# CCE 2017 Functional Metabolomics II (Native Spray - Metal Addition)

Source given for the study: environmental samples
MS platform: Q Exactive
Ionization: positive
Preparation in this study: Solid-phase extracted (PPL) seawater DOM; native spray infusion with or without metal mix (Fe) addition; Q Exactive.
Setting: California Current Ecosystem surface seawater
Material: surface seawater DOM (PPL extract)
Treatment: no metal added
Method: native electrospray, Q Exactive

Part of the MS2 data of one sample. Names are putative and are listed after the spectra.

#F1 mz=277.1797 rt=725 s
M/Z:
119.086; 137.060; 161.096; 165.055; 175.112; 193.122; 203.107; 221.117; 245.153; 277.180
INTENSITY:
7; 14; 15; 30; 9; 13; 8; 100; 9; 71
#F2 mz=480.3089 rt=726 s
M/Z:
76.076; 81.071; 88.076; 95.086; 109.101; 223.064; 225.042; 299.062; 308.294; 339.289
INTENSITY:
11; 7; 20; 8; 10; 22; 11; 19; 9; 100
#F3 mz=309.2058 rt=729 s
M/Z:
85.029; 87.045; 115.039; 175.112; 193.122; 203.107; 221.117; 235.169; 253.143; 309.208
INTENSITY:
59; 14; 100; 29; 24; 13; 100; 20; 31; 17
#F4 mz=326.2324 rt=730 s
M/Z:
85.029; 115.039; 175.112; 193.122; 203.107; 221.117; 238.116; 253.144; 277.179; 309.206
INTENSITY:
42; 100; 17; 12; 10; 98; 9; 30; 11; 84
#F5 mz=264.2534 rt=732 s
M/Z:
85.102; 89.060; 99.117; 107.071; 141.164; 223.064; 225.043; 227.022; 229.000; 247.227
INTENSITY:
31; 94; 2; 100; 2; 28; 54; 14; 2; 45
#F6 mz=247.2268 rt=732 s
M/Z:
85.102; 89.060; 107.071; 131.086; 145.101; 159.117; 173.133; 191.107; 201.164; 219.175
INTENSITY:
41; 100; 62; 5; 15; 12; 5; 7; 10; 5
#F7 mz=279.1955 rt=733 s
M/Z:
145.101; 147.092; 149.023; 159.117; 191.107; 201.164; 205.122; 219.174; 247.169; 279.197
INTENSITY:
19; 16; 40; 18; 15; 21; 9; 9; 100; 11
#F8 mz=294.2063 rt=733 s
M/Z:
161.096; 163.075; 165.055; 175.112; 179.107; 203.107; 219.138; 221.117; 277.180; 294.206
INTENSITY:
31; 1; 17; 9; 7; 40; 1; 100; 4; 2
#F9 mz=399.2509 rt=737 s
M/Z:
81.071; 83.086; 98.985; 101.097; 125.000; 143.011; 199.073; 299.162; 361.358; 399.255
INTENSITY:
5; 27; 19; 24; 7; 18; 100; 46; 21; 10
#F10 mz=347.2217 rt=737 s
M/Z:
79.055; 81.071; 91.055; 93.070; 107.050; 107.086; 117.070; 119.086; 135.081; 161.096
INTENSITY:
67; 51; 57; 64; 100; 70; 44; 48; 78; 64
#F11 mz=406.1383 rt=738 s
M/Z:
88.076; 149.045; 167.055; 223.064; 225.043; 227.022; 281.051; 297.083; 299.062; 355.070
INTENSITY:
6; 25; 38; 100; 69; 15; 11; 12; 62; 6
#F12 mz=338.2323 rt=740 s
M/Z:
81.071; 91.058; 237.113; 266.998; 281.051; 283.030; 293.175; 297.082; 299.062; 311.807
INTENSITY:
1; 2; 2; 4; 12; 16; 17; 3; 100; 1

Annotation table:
F1 (277.1797): Ion formula C17H25O3+; adduct and structure open. (p = 1.00).
Peak assignments: 277.180 = precursor; 221.117 = C13H17O3+ (C4H8 lost); 203.107 = C13H15O2+ (C4H10O lost); 193.122 = C12H17O2+ (C5H8O lost); 175.112 = C12H15O+; 165.055 = C9H9O3+; 161.096 = C11H13O+; 137.060 = C8H9O2+; 119.086 = C9H11+
F2 (480.3089): lysophosphatidylethanolamine; LPE 18:1; C23H46NO7P; [M+H]+.
Peak assignments: 339.289 = C21H39O3+; 109.101 = C8H13+; 95.086 = C7H11+; 88.076 = C4H10NO+; 81.071 = C6H9+; 76.076 = C3H10NO+
F3 (309.2058): Ion formula C18H29O4+; adduct and structure open.
Peak assignments: 309.208 = precursor; 253.143 = C14H21O4+ (C4H8 lost); 235.169 = C15H23O2+ (C3H6O2 lost); 221.117 = C13H17O3+ (C5H12O lost); 193.122 = C12H17O2+; 175.112 = C12H15O+; 115.039 = C5H7O3+; 87.045 = C4H7O2+; 85.029 = C4H5O2+
F4 (326.2324): Tentative composition C18H32NO4+.
Peak assignments: 309.206 = C18H29O4+ (NH3 lost); 253.144 = C14H21O4+ (C4H11N lost); 193.122 = C12H17O2+; 175.112 = C12H15O+; 115.039 = C5H7O3+; 85.029 = C4H5O2+
F5 (264.2534): Ion C14H34NO3+, likely [M+NH4]+ of C14H30O3; structure open.
Peak assignments: 247.227 = C14H31O3+ (NH3 lost); 107.071 = C4H11O3+; 85.102 = C6H13+
Possible structures for C14H30O3 [M+NH4]+ (probability): 2-(2-decoxyethoxy)ethanol, CCCCCCCCCCOCCOCCO 30%; 2-[2-(8-methylnonoxy)ethoxy]ethanol, CC(C)CCCCCCCOCCOCCO 7%; not listed 63%
F6 (247.2268): Ion C14H31O3+, likely [M+H]+ of C14H30O3; structure open. (p = 0.98).
Peak assignments: 107.071 = C4H11O3+; 85.102 = C6H13+
Possible structures for C14H30O3 [M+H]+ (probability): 2-(2-decoxyethoxy)ethanol, CCCCCCCCCCOCCOCCO 37%; not listed 63%
F7 (279.1955): Ion formula C17H27O3+; adduct and structure open.
Peak assignments: 279.197 = precursor; 247.169 = C16H23O2+ (CH4O lost); 219.174 = C15H23O+ (C2H4O2 lost); 205.122 = C13H17O2+ (C4H10O lost); 201.164 = C15H21+ (C2H6O3 lost); 191.107 = C12H15O2+ (C5H12O lost); 159.117 = C12H15+; 145.101 = C11H13+
F8 (294.2063): Ion formula C17H28NO3+; adduct and structure open. Class: Benzene and substituted derivatives. (p = 1.00).
Peak assignments: 294.206 = precursor; 221.117 = C13H17O3+ (C4H11N lost); 179.107 = C11H15O2+; 175.112 = C12H15O+; 165.055 = C9H9O3+; 161.096 = C11H13O+
F9 (399.2509): C18H39O7P, [M+H]+: Tri(butoxyethyl)phosphate or an isomer (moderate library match). C(CCC)OCCOP(=O)(OCCOCCCC)OCCOCCCC.
Peak assignments: 399.255 = precursor; 299.162 = C12H28O6P+; 199.073 = C6H16O5P+; 143.011 = C2H8O5P+; 125.000 = C2H6O4P+; 101.097 = C6H13O+; 98.985 = H4O4P+; 83.086 = C6H11+
F10 (347.2217): Ion C21H31O4+, likely [M+H]+ of C21H30O4; structure open. (p = 0.89).
Peak assignments: 161.096 = C11H13O+; 135.081 = C9H11O+; 119.086 = C9H11+; 117.070 = C9H9+; 107.086 = C8H11+; 107.050 = C7H7O+; 93.070 = C7H9+; 91.055 = C7H7+; 81.071 = C6H9+; 79.055 = C6H7+
F11 (406.1383): No annotation.
F12 (338.2323): No confident match or formula.
